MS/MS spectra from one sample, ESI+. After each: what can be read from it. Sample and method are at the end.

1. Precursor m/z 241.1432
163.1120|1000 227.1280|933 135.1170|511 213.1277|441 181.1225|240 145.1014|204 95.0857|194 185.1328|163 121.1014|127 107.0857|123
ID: Likely formula C13H20O4 ([M+H]+, ion C13H21O4+). Estimated probability 0.93. It comes off at 807 s.
Peak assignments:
227.1280 C12H19O4+
181.1225 C11H17O2+
163.1120 C11H15O+
145.1014 C11H13+
135.1170 C10H15+
121.1014 C9H13+
107.0857 C8H11+
95.0857 C7H11+

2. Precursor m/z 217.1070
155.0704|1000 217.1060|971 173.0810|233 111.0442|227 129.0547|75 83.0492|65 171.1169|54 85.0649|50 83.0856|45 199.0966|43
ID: Ion formula C10H17O5+; adduct and structure open. Estimated probability 0.99. It comes off at 811 s.
Peak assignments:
217.1060 precursor
199.0966 C10H15O4+
173.0810 C8H13O4+
155.0704 C8H11O3+
129.0547 C6H9O3+
111.0442 C6H7O2+
85.0649 C5H9O+
83.0856 C6H11+
83.0492 C5H7O+

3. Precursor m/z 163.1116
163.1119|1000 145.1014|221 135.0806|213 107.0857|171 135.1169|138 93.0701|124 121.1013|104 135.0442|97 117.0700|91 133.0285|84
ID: Ion formula C11H15O+; adduct and structure open. Estimated probability 1.00. Possibly an in-source product of scan 1. It comes off at 808 s.
Peak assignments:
163.1119 precursor
145.1014 C11H13+
135.1169 C10H15+
135.0806 C9H11O+
121.1013 C9H13+
117.0700 C9H9+
107.0857 C8H11+
93.0701 C7H9+

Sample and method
Instrument: Q Exactive HF
Preparation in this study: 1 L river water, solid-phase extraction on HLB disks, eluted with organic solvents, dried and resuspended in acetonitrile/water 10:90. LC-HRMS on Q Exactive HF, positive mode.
Method: LC-HRMS Q Exactive HF, positive mode
Material: river surface water
Extract: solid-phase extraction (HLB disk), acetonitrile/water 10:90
Setting: river, Luxembourg monitoring
Data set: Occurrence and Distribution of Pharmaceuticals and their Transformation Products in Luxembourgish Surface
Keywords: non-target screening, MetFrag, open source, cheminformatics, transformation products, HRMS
